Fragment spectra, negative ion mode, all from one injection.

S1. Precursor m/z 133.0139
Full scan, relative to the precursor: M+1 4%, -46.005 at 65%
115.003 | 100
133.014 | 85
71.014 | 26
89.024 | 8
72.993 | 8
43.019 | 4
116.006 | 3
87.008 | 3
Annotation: Level 2: Malic acid | C4H6O5 | [M-H]- | O=C(O)CC(O)C(=O)O. RT 59 s. Collision energy 30.
Annotated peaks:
- 133.014 C4H5O5- (precursor)
- 115.003 C4H3O4- loss of H2O
- 89.024 C3H5O3- loss of CO2
- 87.008 C3H3O3- loss of CH2O2
- 72.993 C2HO3- loss of C2H4O2
- 71.014 C3H3O2- loss of CH2O3
- 43.019 C2H3O- loss of C2H2O4

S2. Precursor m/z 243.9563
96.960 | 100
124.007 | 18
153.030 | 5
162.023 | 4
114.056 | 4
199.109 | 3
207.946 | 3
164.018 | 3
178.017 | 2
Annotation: Unknown. RT 54 s. Collision energy 30.

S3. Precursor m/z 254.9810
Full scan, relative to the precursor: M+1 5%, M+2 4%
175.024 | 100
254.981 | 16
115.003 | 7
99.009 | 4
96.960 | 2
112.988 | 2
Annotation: Ion C6H7O9S-, likely [M-H]- of C6H8O9S; structure open. RT 57 s. Collision energy 30.
Ranked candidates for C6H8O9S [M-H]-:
- ascorbic acid 2-sulfate, O=C1OC(C(O)CO)C(O)=C1OS(=O)(=O)O, p=0.26
- Ascorbic acid 3-sulfate, O=C1OC(C(O)CO)C(OS(=O)(=O)O)=C1O, p=0.08
- none of these, p=0.66
Annotated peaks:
- 254.981 C6H7O9S- (precursor)
- 175.024 C6H7O6- loss of SO3
- 115.003 C4H3O4-

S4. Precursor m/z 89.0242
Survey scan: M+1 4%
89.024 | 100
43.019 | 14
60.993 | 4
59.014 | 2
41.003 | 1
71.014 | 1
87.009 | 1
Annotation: Composition C3H5O3-; not identified further. May be an in-source fragment. RT 65 s. Collision energy 30.
Annotated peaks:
- 89.024 C3H5O3- (precursor)
- 71.014 C3H3O2- loss of H2O
- 60.993 CHO3- loss of C2H4
- 59.014 C2H3O2- loss of CH2O
- 43.019 C2H3O- loss of CH2O2
- 41.003 C2HO- loss of CH4O2

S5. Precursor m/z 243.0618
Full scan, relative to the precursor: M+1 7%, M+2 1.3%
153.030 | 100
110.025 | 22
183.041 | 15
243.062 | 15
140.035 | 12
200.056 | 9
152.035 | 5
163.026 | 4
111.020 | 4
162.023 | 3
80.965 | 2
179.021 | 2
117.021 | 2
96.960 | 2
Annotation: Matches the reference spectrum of Pseudouridine. Formula C9H12N2O6, ion [M-H]-, structure O=c1[nH]cc(C2OC(CO)C(O)C2O)c(=O)[nH]1. RT 56 s. Collision energy 30.
Annotated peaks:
- 243.062 C9H11N2O6- (precursor)
- 183.041 C7H7N2O4- loss of C2H4O2
- 153.030 C6H5N2O3- loss of C3H6O3
- 140.035 C6H6NO3-
- 111.020 C4H3N2O2- (*c1c[nH]c(=O)[nH]c1=O)
- 110.025 C5H4NO2-

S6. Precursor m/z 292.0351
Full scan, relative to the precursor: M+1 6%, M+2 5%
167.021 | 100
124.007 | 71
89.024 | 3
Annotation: Formula only (level 4): C7H11N5O6S, [M-H]-. RT 57 s. Collision energy 30.
Annotated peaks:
- 167.021 C5H3N4O3-
- 124.007 C2H6NO3S-

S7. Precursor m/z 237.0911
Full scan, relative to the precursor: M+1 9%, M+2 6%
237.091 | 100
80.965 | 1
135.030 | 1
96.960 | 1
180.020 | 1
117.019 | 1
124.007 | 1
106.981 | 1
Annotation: Ion C8H17N2O4S-, likely [M-H]- of C8H18N2O4S; structure open. RT 66 s. Collision energy 30.
Annotated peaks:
- 237.091 C8H17N2O4S- (precursor)
- 124.007 C2H6NO3S-
- 117.019 C4H5O4-
- 106.981 C2H3O3S-
- 96.960 HO4S-
- 80.965 HO3S-

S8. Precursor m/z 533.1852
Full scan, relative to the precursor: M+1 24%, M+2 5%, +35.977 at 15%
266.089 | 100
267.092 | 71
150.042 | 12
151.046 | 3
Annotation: Composition C20H25N10O8-; not identified further. RT 65 s. Collision energy 30.
Annotated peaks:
- 266.089 C10H12N5O4-
- 150.042 C5H4N5O-

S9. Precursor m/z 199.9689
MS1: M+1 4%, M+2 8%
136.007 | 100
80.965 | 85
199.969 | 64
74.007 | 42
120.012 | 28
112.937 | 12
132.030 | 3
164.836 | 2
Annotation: [M-H]- of Cysteine-S-sulfate (C3H7NO5S2); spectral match. OS(=O)(=O)SCC(N)C(=O)O. RT 54 s. Collision energy 30.
Annotated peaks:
- 199.969 C3H6NO5S2- (precursor)
- 136.007 C3H6NO3S- loss of O2S
- 120.012 C3H6NO2S- loss of SO3
- 112.937 HO3S2- loss of C3H5NO2
- 80.965 HO3S-
- 74.007 C2H4NS-

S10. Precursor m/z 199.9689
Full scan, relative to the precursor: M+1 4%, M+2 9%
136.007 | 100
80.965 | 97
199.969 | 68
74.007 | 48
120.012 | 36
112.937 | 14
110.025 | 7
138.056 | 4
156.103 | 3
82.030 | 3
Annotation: Level 2: Cysteine-S-sulfate | C3H7NO5S2 | [M-H]- | NC(CSS(=O)(=O)O)C(=O)O. RT 63 s. Collision energy 30.
Annotated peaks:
- 199.969 C3H6NO5S2- (precursor)
- 136.007 C3H6NO3S- loss of O2S
- 120.012 C3H6NO2S- loss of SO3
- 112.937 HO3S2- loss of C3H5NO2
- 80.965 HO3S-
- 74.007 C2H4NS-

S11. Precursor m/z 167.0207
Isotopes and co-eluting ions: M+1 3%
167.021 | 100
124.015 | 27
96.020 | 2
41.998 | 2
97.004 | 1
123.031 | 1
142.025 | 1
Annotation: C5H4N4O3, seen as [M-H]-. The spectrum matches Uric acid, O=c1[nH]c(=O)c2[nH]c(=O)[nH]c2[nH]1 (MSI level 2). (Organoheterocyclic compounds / Imidazopyrimidines). RT 61 s. Collision energy 30.
Annotated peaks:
- 167.021 C5H3N4O3- (precursor)
- 124.015 C4H2N3O2- loss of HNCO
- 123.031 C4H3N4O- loss of CO2
- 97.004 C3HN2O2- loss of C2H2N2O
- 96.020 C3H2N3O- loss of C2HNO2

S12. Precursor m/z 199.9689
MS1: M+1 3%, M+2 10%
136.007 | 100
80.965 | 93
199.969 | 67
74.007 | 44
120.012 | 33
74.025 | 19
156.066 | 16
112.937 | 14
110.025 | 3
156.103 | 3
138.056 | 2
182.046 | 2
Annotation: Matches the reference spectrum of Cysteine-S-sulfate. Formula C3H7NO5S2, ion [M-H]-, structure O=S(=O)(O)SCC(N)C(=O)O. RT 67 s. Collision energy 30.
Annotated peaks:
- 199.969 C3H6NO5S2- (precursor)
- 136.007 C3H6NO3S- loss of O2S
- 120.012 C3H6NO2S- loss of SO3
- 112.937 HO3S2- loss of C3H5NO2
- 80.965 HO3S-
- 74.007 C2H4NS-

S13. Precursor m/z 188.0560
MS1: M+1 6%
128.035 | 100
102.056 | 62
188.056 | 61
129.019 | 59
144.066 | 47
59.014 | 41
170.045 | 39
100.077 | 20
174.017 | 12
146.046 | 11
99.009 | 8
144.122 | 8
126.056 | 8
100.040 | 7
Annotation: Neutral formula C7H11NO5 ([M-H]-); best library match N-acetyl-dl-glutamic acid, SMILES CC(=O)NC(CCC(=O)O)C(=O)O. RT 63 s. Collision energy 30.
Annotated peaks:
- 188.056 C7H10NO5- (precursor)
- 170.045 C7H8NO4- loss of H2O
- 146.046 C5H8NO4- loss of C2H2O
- 144.066 C6H10NO3- loss of CO2
- 128.035 C5H6NO3- (*CC(NC(C)=O)C(=O)O)
- 126.056 C6H8NO2- loss of CH2O3
- 102.056 C4H8NO2- loss of C3H2O3
- 100.077 C5H10NO- loss of C2O4
- 100.040 C4H6NO2- loss of C3H4O3
- 59.014 C2H3O2- acetate or sugar cross-ring ion

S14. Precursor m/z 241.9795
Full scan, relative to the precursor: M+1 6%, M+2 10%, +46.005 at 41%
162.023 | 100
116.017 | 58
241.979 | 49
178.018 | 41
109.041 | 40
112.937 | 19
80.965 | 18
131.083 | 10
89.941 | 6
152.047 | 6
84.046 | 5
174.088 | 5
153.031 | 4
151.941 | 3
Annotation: Ion C5H8NO6S2-, likely [M-H]- of C5H9NO6S2; structure open. RT 54 s. Collision energy 30.
Ranked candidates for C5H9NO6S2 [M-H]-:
- CC(=O)NC(CSS(=O)(=O)O)C(=O)O (in silico), p=0.22
- none of these, p=0.78
Annotated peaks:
- 241.979 C5H8NO6S2- (precursor)
- 178.018 C5H8NO4S- loss of O2S
- 162.023 C5H8NO3S- loss of SO3
- 116.017 C4H6NOS-
- 112.937 HO3S2-
- 84.046 C4H6NO-
- 80.965 HO3S-

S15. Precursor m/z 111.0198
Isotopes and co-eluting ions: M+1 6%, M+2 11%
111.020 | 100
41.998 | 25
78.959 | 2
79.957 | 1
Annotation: Composition C4H3N2O2-; not identified further. May be an in-source fragment. RT 55 s. Collision energy 30.
Annotated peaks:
- 111.020 C4H3N2O2- (precursor)
- 41.998 CNO- loss of C3H3NO

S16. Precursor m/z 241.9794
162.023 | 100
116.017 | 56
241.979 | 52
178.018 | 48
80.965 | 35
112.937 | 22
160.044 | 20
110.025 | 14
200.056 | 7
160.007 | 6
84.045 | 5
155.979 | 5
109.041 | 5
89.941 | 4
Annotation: Ion C5H8NO6S2-, likely [M-H]- of C5H9NO6S2; structure open. Class: Carboxylic acids and derivatives. RT 63 s. Collision energy 30.
Ranked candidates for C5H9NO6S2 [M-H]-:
- CC(=O)NC(CSS(=O)(=O)O)C(=O)O (in silico), p=0.22
- none of these, p=0.78
Annotated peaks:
- 241.979 C5H8NO6S2- (precursor)
- 178.018 C5H8NO4S- loss of O2S
- 162.023 C5H8NO3S- loss of SO3
- 160.007 C5H6NO3S- loss of H2O3S
- 155.979 C2H6NO3S2- loss of C3H2O3
- 116.017 C4H6NOS-
- 112.937 HO3S2-
- 110.025 C5H4NO2-
- 84.045 C4H6NO-
- 80.965 HO3S-

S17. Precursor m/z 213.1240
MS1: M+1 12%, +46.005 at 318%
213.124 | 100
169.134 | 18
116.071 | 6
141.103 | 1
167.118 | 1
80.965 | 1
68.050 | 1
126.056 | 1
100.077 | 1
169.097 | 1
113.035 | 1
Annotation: Composition C10H17N2O3-; not identified further. RT 67 s. Collision energy 30.
Annotated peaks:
- 213.124 C10H17N2O3- (precursor)
- 169.134 C9H17N2O- loss of CO2
- 167.118 C9H15N2O- loss of CH2O2
- 141.103 C7H13N2O- loss of C3H4O2
- 126.056 C6H8NO2- loss of C4H9NO
- 116.071 C5H10NO2- loss of C5H7NO
- 68.050 C4H6N-

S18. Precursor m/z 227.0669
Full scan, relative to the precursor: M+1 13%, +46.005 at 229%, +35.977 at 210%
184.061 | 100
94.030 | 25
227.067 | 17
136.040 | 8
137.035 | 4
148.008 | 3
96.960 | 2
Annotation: Neutral formula C9H12N2O5 ([M-H]-); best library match deoxyuridine, SMILES O=c1nc(O)ccn1C1CC(O)C(CO)O1. (Pyrimidine nucleosides). RT 66 s. Collision energy 30.
Annotated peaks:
- 227.067 C9H11N2O5- (precursor)
- 184.061 C8H10NO4- loss of HNCO
- 137.035 C6H5N2O2- loss of C3H6O3
- 136.040 C7H6NO2- loss of C2H5NO3
- 94.030 C5H4NO-

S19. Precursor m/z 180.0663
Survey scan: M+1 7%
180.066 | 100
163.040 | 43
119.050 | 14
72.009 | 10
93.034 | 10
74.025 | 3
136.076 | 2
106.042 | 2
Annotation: [M-H]- of Tyrosine (C9H11NO3); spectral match. OC(=O)C(N)Cc1ccc(O)cc1. Class: Organic acids and derivatives / Carboxylic acids and derivatives. RT 64 s. Collision energy 30.
Annotated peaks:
- 180.066 C9H10NO3- (precursor)
- 163.040 C9H7O3- loss of NH3
- 136.076 C8H10NO- loss of CO2
- 119.050 C8H7O- loss of CH3NO2
- 93.034 C6H5O- (*c1ccc(O)cc1)
- 74.025 C2H4NO2- glycinate
- 72.009 C2H2NO2-

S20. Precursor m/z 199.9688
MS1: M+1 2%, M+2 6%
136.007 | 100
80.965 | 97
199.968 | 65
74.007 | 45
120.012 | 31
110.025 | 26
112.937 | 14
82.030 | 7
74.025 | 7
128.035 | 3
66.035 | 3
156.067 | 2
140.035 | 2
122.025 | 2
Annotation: [M-H]- of Cysteine-S-sulfate (C3H7NO5S2); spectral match. NC(CSS(=O)(=O)O)C(=O)O. Class: Carboxylic acids and derivatives. RT 59 s. Collision energy 30.
Annotated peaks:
- 199.968 C3H6NO5S2- (precursor)
- 136.007 C3H6NO3S- loss of O2S
- 120.012 C3H6NO2S- loss of SO3
- 112.937 HO3S2- loss of C3H5NO2
- 80.965 HO3S-
- 74.007 C2H4NS-

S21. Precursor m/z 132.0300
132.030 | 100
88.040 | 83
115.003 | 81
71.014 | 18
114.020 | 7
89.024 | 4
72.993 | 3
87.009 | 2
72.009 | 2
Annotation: Composition C4H6NO4-; not identified further. Class: Carboxylic acids and derivatives. RT 59 s. Collision energy 30.
Annotated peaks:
- 132.030 C4H6NO4- (precursor)
- 115.003 C4H3O4- loss of NH3
- 114.020 C4H4NO3- loss of H2O
- 89.024 C3H5O3- loss of HNCO
- 88.040 C3H6NO2- loss of CO2
- 71.014 C3H3O2- loss of CH3NO2

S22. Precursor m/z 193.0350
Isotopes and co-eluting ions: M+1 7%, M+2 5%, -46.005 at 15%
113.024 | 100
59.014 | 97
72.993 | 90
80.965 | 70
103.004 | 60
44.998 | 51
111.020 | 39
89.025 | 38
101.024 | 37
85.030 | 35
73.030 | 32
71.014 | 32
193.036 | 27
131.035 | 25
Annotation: Composition C6H9O7-; not identified further. RT 56 s. Collision energy 30.
Annotated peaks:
- 193.036 C6H9O7- (precursor)
- 131.035 C5H7O4- loss of CH2O3
- 113.024 C5H5O3- loss of CH4O4
- 103.004 C3H3O4- loss of C3H6O3
- 101.024 C4H5O3- loss of C2H4O4
- 89.025 C3H5O3-
- 85.030 C4H5O2-
- 73.030 C3H5O2-
- 72.993 C2HO3-
- 71.014 C3H3O2-
- 59.014 C2H3O2-
- 44.998 CHO2-

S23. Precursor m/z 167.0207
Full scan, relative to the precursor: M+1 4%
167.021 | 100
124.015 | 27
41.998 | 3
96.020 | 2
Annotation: Uric acid, O=c1[nH]c(=O)c2[nH]c(O)nc2[nH]1; C5H4N4O3, [M-H]-. No standard was run. Class: Imidazopyrimidines. RT 66 s. Collision energy 30.
Ranked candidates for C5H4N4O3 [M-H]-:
- Uric acid, O=c1[nH]c(=O)c2[nH]c(O)nc2[nH]1, p=0.95
- none of these, p=0.05
Annotated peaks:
- 167.021 C5H3N4O3- (precursor)
- 124.015 C4H2N3O2- loss of HNCO
- 96.020 C3H2N3O- loss of C2HNO2
- 41.998 CNO- cyanate

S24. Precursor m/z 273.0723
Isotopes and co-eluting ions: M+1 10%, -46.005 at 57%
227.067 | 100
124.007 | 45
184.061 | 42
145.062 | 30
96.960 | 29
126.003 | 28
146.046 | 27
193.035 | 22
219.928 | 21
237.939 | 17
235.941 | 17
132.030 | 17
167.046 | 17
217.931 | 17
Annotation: Composition C10H13N2O7-; not identified further. RT 54 s. Collision energy 30.
Annotated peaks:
- 227.067 C9H11N2O5- loss of CH2O2
- 193.035 C6H9O7- loss of C4H4N2
- 184.061 C8H10NO4- loss of C2H3NO3
- 167.046 C7H7N2O3-
- 146.046 C5H8NO4-
- 145.062 C5H9N2O3-
- 132.030 C4H6NO4-

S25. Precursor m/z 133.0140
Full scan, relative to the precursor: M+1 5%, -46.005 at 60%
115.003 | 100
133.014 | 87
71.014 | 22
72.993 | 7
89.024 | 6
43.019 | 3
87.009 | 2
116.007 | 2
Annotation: Neutral formula C4H6O5 ([M-H]-); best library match Malic acid, SMILES C(O)(CC(=O)O)C(=O)O. RT 64 s. Collision energy 30.
Annotated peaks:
- 133.014 C4H5O5- (precursor)
- 115.003 C4H3O4- loss of H2O
- 89.024 C3H5O3- loss of CO2
- 87.009 C3H3O3- loss of CH2O2
- 72.993 C2HO3- loss of C2H4O2
- 71.014 C3H3O2- loss of CH2O3
- 43.019 C2H3O- loss of C2H2O4

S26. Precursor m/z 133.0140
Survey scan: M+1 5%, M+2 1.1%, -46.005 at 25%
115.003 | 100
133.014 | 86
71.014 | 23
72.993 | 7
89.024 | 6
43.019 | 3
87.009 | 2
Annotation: Malic acid, C4H6O5, [M-H]-, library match (level 2). SMILES O=C(O)CC(O)C(=O)O. Belongs to Hydroxy acids and derivatives. RT 54 s. Collision energy 30.
Annotated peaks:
- 133.014 C4H5O5- (precursor)
- 115.003 C4H3O4- loss of H2O
- 89.024 C3H5O3- loss of CO2
- 87.009 C3H3O3- loss of CH2O2
- 72.993 C2HO3- loss of C2H4O2
- 71.014 C3H3O2- loss of CH2O3
- 43.019 C2H3O- loss of C2H2O4

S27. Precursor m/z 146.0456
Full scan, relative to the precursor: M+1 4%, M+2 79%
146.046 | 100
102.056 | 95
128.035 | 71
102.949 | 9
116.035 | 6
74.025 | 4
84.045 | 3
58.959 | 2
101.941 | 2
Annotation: Composition C5H8NO4-; not identified further. Class: Carboxylic acids and derivatives. May be an in-source fragment. RT 59 s. Collision energy 30.
Annotated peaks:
- 146.046 C5H8NO4- (precursor)
- 128.035 C5H6NO3- loss of H2O
- 116.035 C4H6NO3- loss of CH2O
- 102.056 C4H8NO2- loss of CO2

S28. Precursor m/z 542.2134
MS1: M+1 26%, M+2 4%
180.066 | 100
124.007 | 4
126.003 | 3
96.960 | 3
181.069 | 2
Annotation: Unassigned. RT 60 s. Collision energy 30.

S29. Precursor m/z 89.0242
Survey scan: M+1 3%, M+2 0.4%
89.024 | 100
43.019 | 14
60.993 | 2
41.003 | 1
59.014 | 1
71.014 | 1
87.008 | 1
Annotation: Composition C3H5O3-; not identified further. RT 61 s. Collision energy 30.
Annotated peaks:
- 89.024 C3H5O3- (precursor)
- 71.014 C3H3O2- loss of H2O
- 60.993 CHO3- loss of C2H4
- 59.014 C2H3O2- loss of CH2O
- 43.019 C2H3O- loss of CH2O2
- 41.003 C2HO- loss of CH4O2

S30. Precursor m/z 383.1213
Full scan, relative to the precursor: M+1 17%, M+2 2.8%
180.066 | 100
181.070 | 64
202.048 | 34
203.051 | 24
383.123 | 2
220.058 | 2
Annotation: Composition C18H20N2NaO6-; not identified further. Another ion of the same compound would help confirm this. RT 60 s. Collision energy 30.
Annotated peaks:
- 383.123 C18H20N2NaO6- (precursor)
- 202.048 C9H9NNaO3-
- 180.066 C9H10NO3-

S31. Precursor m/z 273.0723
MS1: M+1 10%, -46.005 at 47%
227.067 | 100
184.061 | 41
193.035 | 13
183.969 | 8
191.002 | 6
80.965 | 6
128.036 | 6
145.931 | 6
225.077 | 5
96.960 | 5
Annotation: Composition C10H13N2O7-; not identified further. RT 59 s. Collision energy 30.
Annotated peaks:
- 227.067 C9H11N2O5- loss of CH2O2
- 193.035 C6H9O7- loss of C4H4N2
- 184.061 C8H10NO4- loss of C2H3NO3
- 128.036 C5H6NO3-

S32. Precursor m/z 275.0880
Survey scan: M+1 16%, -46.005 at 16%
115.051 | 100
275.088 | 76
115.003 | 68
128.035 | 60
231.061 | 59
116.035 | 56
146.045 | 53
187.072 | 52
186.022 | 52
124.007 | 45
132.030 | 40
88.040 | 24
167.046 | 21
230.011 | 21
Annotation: Composition C10H15N2O7-; not identified further. Class: Carboxylic acids and derivatives. RT 59 s. Collision energy 30.
Annotated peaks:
- 275.088 C10H15N2O7- (precursor)
- 231.061 C8H11N2O6- loss of C2H4O
- 187.072 C7H11N2O4- loss of C3H4O3
- 167.046 C7H7N2O3-
- 146.045 C5H8NO4-
- 132.030 C4H6NO4-
- 128.035 C5H6NO3-
- 116.035 C4H6NO3-
- 115.051 C4H7N2O2-
- 115.003 C4H3O4-
- 88.040 C3H6NO2-

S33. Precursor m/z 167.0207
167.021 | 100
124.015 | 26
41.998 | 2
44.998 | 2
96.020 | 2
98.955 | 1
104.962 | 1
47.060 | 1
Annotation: Composition C5H3N4O3-; not identified further. Class: Imidazopyrimidines. RT 54 s. Collision energy 30.
Annotated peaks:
- 167.021 C5H3N4O3- (precursor)
- 124.015 C4H2N3O2- loss of HNCO
- 96.020 C3H2N3O- loss of C2HNO2
- 44.998 CHO2-
- 41.998 CNO-

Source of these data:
Source: Mus musculus
Instrument: Thermo Orbitrap Exploris 120
Material: ileal contents
Extract: 80% methanol-water
Time: 8 weeks
Treatment: saline control (gavage)
Strain: C57BL/6J
Dose: 0 mg/kg
Study: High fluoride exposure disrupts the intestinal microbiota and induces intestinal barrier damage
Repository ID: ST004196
